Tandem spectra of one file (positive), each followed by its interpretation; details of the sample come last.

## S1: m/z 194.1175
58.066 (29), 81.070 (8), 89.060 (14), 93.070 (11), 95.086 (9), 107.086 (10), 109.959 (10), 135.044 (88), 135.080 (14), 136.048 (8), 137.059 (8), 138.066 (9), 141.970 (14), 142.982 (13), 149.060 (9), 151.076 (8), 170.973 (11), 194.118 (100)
Composition C11H16NO2+; not identified further. Estimated probability 0.94. Eluted at 1.3 min.
Fragment ions: 194.118 C11H16NO2+ (precursor); 151.076 C9H11O2+; 149.060 C9H9O2+; 137.059 C8H9O2+; 135.080 C9H11O+; 135.044 C8H7O2+; 107.086 C8H11+; 95.086 C7H11+; 93.070 C7H9+; 81.070 C6H9+; 58.066 C3H8N+

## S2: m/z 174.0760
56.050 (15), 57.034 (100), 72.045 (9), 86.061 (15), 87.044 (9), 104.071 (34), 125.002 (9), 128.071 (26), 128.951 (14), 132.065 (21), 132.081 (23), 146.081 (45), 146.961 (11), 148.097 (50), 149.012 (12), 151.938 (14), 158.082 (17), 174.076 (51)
Composition C7H12NO4+; not identified further. Estimated probability 0.98. Eluted at 1.4 min.
Fragment ions: 174.076 C7H12NO4+ (precursor); 146.081 C6H12NO3+; 132.065 C5H10NO3+; 128.071 C6H10NO2+; 104.071 C4H10NO2+; 87.044 C4H7O2+; 86.061 C4H8NO+; 72.045 C3H6NO+; 57.034 C3H5O+; 56.050 C3H6N+

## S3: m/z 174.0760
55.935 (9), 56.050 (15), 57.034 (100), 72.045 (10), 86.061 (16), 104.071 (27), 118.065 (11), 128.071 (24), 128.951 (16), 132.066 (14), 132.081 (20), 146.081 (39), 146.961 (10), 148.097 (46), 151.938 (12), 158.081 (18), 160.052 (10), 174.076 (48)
Composition C7H12NO4+; not identified further. Estimated probability 0.98. Eluted at 1.5 min.
Fragment ions: 174.076 C7H12NO4+ (precursor); 146.081 C6H12NO3+; 132.066 C5H10NO3+; 128.071 C6H10NO2+; 104.071 C4H10NO2+; 86.061 C4H8NO+; 72.045 C3H6NO+; 57.034 C3H5O+; 56.050 C3H6N+

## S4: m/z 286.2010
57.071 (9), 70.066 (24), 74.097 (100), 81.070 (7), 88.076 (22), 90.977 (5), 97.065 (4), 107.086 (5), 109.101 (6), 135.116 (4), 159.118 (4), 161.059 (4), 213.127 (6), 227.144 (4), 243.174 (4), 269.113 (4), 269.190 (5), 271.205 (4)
Composition C15H28NO4+; not identified further. Estimated probability 1.00. Eluted at 1.5 min.
Fragment ions: 109.101 C8H13+; 107.086 C8H11+; 97.065 C6H9O+; 81.070 C6H9+; 57.071 C4H9+

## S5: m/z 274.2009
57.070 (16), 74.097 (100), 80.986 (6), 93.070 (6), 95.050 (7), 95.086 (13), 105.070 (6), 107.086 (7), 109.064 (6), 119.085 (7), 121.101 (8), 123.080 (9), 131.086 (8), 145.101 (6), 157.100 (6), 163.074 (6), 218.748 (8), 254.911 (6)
Composition C14H28NO4+; not identified further. Estimated probability 0.98. Eluted at 1.5 min.
Fragment ions: 123.080 C8H11O+; 119.085 C9H11+; 109.064 C7H9O+; 107.086 C8H11+; 105.070 C8H9+; 95.086 C7H11+; 95.050 C6H7O+; 93.070 C7H9+; 57.070 C4H9+

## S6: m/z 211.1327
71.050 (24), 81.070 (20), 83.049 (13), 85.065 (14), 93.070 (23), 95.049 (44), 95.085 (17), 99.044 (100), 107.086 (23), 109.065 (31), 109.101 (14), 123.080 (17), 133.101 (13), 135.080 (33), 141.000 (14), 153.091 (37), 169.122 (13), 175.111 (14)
Composition C12H19O3+; not identified further. Estimated probability 1.00. Eluted at 1.5 min.
Fragment ions: 175.111 C12H15O+; 169.122 C10H17O2+; 153.091 C9H13O2+; 135.080 C9H11O+; 123.080 C8H11O+; 109.101 C8H13+; 109.065 C7H9O+; 107.086 C8H11+; 99.044 C5H7O2+; 95.085 C7H11+; 95.049 C6H7O+; 93.070 C7H9+; 85.065 C5H9O+; 83.049 C5H7O+; 81.070 C6H9+; 71.050 C4H7O+

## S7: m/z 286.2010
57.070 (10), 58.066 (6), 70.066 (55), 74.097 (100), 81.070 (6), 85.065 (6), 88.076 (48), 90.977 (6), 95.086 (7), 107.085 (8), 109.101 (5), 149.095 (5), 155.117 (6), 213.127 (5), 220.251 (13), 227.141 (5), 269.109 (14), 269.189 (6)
Composition C15H28NO4+; not identified further. Estimated probability 1.00. Eluted at 1.6 min.
Fragment ions: 109.101 C8H13+; 107.085 C8H11+; 95.086 C7H11+; 85.065 C5H9O+; 81.070 C6H9+; 57.070 C4H9+

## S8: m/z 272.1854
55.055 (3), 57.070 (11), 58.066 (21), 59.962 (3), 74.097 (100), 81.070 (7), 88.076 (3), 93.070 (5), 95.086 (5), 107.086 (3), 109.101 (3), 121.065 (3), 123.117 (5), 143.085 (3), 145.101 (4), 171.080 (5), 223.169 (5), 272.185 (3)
Composition C14H26NO4+; not identified further. Estimated probability 1.00. Eluted at 1.6 min.
Fragment ions: 272.185 C14H26NO4+ (precursor); 95.086 C7H11+; 93.070 C7H9+; 81.070 C6H9+; 57.070 C4H9+

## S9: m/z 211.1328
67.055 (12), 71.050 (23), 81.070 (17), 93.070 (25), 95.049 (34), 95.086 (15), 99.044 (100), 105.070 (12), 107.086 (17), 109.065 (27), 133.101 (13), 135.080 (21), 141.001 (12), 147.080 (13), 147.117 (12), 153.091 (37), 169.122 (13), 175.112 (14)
Composition C12H19O3+; not identified further. Estimated probability 1.00. Eluted at 1.6 min.
Fragment ions: 175.112 C12H15O+; 169.122 C10H17O2+; 153.091 C9H13O2+; 135.080 C9H11O+; 109.065 C7H9O+; 107.086 C8H11+; 105.070 C8H9+; 99.044 C5H7O2+; 95.086 C7H11+; 95.049 C6H7O+; 93.070 C7H9+; 81.070 C6H9+; 71.050 C4H7O+; 67.055 C5H7+

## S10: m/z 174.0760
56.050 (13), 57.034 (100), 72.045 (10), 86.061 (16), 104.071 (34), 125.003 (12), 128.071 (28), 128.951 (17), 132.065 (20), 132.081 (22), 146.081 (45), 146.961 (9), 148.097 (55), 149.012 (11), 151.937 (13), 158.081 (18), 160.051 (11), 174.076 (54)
Composition C7H12NO4+; not identified further. Estimated probability 0.98. Eluted at 1.6 min.
Fragment ions: 174.076 C7H12NO4+ (precursor); 146.081 C6H12NO3+; 132.065 C5H10NO3+; 128.071 C6H10NO2+; 104.071 C4H10NO2+; 86.061 C4H8NO+; 72.045 C3H6NO+; 57.034 C3H5O+; 56.050 C3H6N+

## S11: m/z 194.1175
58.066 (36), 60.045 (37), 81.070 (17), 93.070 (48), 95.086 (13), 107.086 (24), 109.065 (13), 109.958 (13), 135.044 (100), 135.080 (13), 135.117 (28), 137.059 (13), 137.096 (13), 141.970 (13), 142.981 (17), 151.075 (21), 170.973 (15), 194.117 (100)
Composition C11H16NO2+; not identified further. Estimated probability 0.95. Eluted at 1.7 min.
Fragment ions: 194.117 C11H16NO2+ (precursor); 151.075 C9H11O2+; 137.096 C9H13O+; 137.059 C8H9O2+; 135.080 C9H11O+; 135.044 C8H7O2+; 109.065 C7H9O+; 107.086 C8H11+; 95.086 C7H11+; 93.070 C7H9+; 81.070 C6H9+; 60.045 C2H6NO+; 58.066 C3H8N+

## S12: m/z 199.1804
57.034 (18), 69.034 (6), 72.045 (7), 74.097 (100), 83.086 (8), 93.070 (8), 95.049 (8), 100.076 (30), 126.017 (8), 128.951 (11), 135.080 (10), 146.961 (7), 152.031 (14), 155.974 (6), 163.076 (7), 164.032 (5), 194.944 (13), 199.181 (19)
Ion C11H23N2O+, likely [M+H]+ of C11H22N2O; structure open. Estimated probability 0.90. Eluted at 1.7 min.
Possible structures for C11H22N2O [M+H]+ (probability): 3-cyclohexyl-1,1-diethylurea, CCN(CC)C(=O)NC1CCCCC1, p=45%; none of these, p=55%
Fragment ions: 199.181 C11H23N2O+ (precursor); 100.076 C5H10NO+; 95.049 C6H7O+; 93.070 C7H9+; 83.086 C6H11+; 74.097 C4H12N+; 72.045 C3H6NO+; 69.034 C4H5O+; 57.034 C3H5O+

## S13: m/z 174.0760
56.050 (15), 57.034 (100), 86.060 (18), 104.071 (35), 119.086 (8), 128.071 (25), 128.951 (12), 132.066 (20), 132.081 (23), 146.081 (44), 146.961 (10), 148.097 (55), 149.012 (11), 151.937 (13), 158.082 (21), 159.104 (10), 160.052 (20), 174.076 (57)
Composition C7H12NO4+; not identified further. Estimated probability 0.98. Eluted at 1.7 min.
Fragment ions: 174.076 C7H12NO4+ (precursor); 146.081 C6H12NO3+; 132.066 C5H10NO3+; 128.071 C6H10NO2+; 104.071 C4H10NO2+; 86.060 C4H8NO+; 57.034 C3H5O+; 56.050 C3H6N+

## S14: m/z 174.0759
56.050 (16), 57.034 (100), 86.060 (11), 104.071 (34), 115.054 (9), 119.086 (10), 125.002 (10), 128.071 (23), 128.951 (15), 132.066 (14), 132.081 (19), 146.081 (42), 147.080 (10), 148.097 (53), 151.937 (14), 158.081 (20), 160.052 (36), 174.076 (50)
Composition C7H12NO4+; not identified further. Estimated probability 0.98. Eluted at 1.8 min.
Fragment ions: 174.076 C7H12NO4+ (precursor); 146.081 C6H12NO3+; 132.066 C5H10NO3+; 128.071 C6H10NO2+; 104.071 C4H10NO2+; 86.060 C4H8NO+; 57.034 C3H5O+; 56.050 C3H6N+

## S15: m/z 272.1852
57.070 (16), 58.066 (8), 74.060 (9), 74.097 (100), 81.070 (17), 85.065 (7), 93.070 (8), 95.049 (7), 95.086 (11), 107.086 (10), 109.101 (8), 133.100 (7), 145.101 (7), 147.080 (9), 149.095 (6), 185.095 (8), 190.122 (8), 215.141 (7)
Composition C14H26NO4+; not identified further. Estimated probability 0.97. Eluted at 1.9 min.
Fragment ions: 190.122 C12H16NO+; 109.101 C8H13+; 107.086 C8H11+; 95.086 C7H11+; 95.049 C6H7O+; 93.070 C7H9+; 85.065 C5H9O+; 81.070 C6H9+; 57.070 C4H9+

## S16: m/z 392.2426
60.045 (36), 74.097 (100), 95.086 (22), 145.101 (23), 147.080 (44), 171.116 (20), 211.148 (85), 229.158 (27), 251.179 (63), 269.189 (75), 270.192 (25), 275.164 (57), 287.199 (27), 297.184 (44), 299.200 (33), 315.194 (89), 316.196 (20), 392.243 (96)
Composition C22H34NO5+; not identified further. Estimated probability 1.00. Eluted at 1.9 min.
Fragment ions: 392.243 C22H34NO5+ (precursor); 299.200 C20H27O2+; 275.164 C17H23O3+; 269.189 C19H25O+; 251.179 C19H23+; 211.148 C16H19+; 95.086 C7H11+

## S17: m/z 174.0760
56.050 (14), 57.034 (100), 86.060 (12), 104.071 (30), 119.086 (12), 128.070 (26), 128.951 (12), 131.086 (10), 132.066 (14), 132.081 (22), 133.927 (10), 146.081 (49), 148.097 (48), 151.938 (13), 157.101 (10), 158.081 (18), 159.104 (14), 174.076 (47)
Composition C7H12NO4+; not identified further. Estimated probability 0.98. Eluted at 1.9 min.
Fragment ions: 174.076 C7H12NO4+ (precursor); 146.081 C6H12NO3+; 132.066 C5H10NO3+; 128.070 C6H10NO2+; 104.071 C4H10NO2+; 86.060 C4H8NO+; 57.034 C3H5O+; 56.050 C3H6N+

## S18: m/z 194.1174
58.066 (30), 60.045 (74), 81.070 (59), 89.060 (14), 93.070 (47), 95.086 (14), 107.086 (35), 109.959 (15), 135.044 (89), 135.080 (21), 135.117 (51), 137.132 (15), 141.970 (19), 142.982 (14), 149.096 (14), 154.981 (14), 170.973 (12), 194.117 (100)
Composition C11H16NO2+; not identified further. Estimated probability 0.96. Eluted at 1.9 min.
Fragment ions: 194.117 C11H16NO2+ (precursor); 135.080 C9H11O+; 135.044 C8H7O2+; 107.086 C8H11+; 95.086 C7H11+; 93.070 C7H9+; 81.070 C6H9+

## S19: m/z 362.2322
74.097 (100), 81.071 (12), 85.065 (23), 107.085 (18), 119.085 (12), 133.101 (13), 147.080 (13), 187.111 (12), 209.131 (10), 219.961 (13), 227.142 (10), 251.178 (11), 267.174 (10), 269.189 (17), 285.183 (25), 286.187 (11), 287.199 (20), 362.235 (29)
Composition C21H32NO4+; not identified further. Estimated probability 0.97. Eluted at 1.9 min.
Fragment ions: 362.235 C21H32NO4+ (precursor); 269.189 C19H25O+; 267.174 C19H23O+; 119.085 C9H11+; 107.085 C8H11+; 85.065 C5H9O+; 81.071 C6H9+; 74.097 C4H12N+

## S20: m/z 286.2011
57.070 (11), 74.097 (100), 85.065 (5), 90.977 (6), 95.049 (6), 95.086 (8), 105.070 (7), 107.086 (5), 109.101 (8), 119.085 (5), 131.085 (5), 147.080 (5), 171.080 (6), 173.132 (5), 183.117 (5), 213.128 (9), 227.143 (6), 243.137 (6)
Composition C15H28NO4+; not identified further. Estimated probability 1.00. Eluted at 1.9 min.
Fragment ions: 183.117 C14H15+; 119.085 C9H11+; 109.101 C8H13+; 107.086 C8H11+; 105.070 C8H9+; 95.086 C7H11+; 95.049 C6H7O+; 85.065 C5H9O+; 57.070 C4H9+

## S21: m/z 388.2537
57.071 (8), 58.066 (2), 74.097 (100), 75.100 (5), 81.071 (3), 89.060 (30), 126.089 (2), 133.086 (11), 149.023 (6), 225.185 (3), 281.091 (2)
Composition C16H38NO9+; not identified further. Estimated probability 0.91. Eluted at 1.9 min.
Fragment ions: 149.023 C8H5O3+; 89.060 C4H9O2+; 57.071 C4H9+

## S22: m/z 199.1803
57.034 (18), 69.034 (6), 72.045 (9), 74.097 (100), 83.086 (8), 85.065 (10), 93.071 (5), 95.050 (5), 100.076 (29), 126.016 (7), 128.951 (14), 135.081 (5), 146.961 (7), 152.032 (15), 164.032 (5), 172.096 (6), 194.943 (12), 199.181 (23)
Ion C11H23N2O+, likely [M+H]+ of C11H22N2O; structure open. Estimated probability 0.92. Eluted at 2.0 min.
Possible structures for C11H22N2O [M+H]+ (probability): 3-cyclohexyl-1,1-diethylurea, CCN(CC)C(=O)NC1CCCCC1, p=45%; none of these, p=55%
Fragment ions: 199.181 C11H23N2O+ (precursor); 100.076 C5H10NO+; 95.050 C6H7O+; 93.071 C7H9+; 85.065 C5H9O+; 83.086 C6H11+; 74.097 C4H12N+; 72.045 C3H6NO+; 69.034 C4H5O+; 57.034 C3H5O+

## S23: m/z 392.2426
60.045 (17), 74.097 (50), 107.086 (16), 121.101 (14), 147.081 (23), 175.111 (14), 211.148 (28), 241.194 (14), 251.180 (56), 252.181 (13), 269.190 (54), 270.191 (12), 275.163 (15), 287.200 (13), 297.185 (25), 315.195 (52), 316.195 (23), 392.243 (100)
Composition C22H34NO5+; not identified further. Estimated probability 1.00. Eluted at 2.0 min.
Fragment ions: 392.243 C22H34NO5+ (precursor); 297.185 C20H25O2+; 269.190 C19H25O+; 251.180 C19H23+; 211.148 C16H19+; 175.111 C12H15O+; 107.086 C8H11+

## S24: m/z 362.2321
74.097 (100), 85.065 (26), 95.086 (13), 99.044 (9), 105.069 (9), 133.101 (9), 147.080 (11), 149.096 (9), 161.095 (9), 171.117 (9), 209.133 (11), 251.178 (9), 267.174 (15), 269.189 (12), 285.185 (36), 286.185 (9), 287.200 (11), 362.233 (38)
Composition C21H32NO4+; not identified further. Estimated probability 0.97. Eluted at 2.0 min.
Fragment ions: 362.233 C21H32NO4+ (precursor); 287.200 C19H27O2+; 285.185 C19H25O2+; 267.174 C19H23O+; 105.069 C8H9+; 99.044 C5H7O2+; 95.086 C7H11+; 85.065 C5H9O+; 74.097 C4H12N+

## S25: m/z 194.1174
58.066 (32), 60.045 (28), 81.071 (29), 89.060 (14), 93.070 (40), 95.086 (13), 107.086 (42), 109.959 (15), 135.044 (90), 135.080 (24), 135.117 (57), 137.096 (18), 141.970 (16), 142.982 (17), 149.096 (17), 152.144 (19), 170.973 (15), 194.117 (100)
Composition C11H16NO2+; not identified further. Estimated probability 0.96. Eluted at 2.0 min.
Fragment ions: 194.117 C11H16NO2+ (precursor); 137.096 C9H13O+; 135.080 C9H11O+; 135.044 C8H7O2+; 107.086 C8H11+; 95.086 C7H11+; 93.070 C7H9+; 81.071 C6H9+

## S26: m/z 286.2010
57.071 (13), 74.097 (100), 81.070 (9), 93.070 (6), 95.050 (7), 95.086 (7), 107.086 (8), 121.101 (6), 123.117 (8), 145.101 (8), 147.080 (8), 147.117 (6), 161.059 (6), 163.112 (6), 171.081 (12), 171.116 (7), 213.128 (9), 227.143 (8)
Composition C15H28NO4+; not identified further. Estimated probability 1.00. Eluted at 2.0 min.
Fragment ions: 107.086 C8H11+; 95.086 C7H11+; 95.050 C6H7O+; 93.070 C7H9+; 81.070 C6H9+; 57.071 C4H9+

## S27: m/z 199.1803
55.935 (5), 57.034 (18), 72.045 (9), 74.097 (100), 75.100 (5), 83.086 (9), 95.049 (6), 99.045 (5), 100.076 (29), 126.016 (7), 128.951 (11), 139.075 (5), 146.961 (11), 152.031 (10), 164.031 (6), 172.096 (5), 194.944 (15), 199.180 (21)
Ion C11H23N2O+, likely [M+H]+ of C11H22N2O; structure open. Estimated probability 0.93. Eluted at 2.1 min.
Possible structures for C11H22N2O [M+H]+ (probability): 3-cyclohexyl-1,1-diethylurea, CCN(CC)C(=O)NC1CCCCC1, p=45%; none of these, p=55%
Fragment ions: 199.180 C11H23N2O+ (precursor); 100.076 C5H10NO+; 95.049 C6H7O+; 83.086 C6H11+; 74.097 C4H12N+; 72.045 C3H6NO+; 57.034 C3H5O+

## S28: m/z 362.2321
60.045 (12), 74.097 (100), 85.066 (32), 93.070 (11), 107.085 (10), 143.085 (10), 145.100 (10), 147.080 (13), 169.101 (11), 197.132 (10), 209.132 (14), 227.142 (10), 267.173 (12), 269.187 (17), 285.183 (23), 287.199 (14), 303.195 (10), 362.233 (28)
Composition C21H32NO4+; not identified further. Another ion of the same compound would help confirm this. Estimated probability 0.92. Eluted at 2.1 min.
Fragment ions: 362.233 C21H32NO4+ (precursor); 303.195 C19H27O3+; 169.101 C13H13+; 143.085 C11H11+; 107.085 C8H11+; 93.070 C7H9+; 85.066 C5H9O+; 74.097 C4H12N+; 60.045 C2H6NO+

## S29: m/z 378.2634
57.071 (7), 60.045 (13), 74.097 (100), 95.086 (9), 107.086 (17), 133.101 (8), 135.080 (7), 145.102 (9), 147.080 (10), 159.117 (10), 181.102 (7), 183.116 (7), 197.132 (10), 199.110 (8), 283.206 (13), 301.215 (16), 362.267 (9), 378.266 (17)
Composition C22H36NO4+; not identified further. Estimated probability 0.92. Eluted at 2.1 min.
Fragment ions: 378.266 C22H36NO4+ (precursor); 283.206 C20H27O+; 197.132 C15H17+; 181.102 C14H13+; 135.080 C9H11O+; 107.086 C8H11+; 95.086 C7H11+; 74.097 C4H12N+; 60.045 C2H6NO+; 57.071 C4H9+

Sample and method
Source given for the study: environmental samples
Instrument: Q Exactive HF
Preparation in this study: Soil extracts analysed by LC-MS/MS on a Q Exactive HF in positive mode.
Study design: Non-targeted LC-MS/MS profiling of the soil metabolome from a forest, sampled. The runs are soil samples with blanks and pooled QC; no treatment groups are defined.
Material: forest soil
Method: positive mode LC-MS/MS, Q Exactive HF
Setting: forest
Title: Tuebingen Forest Soil Meta-Metabolome
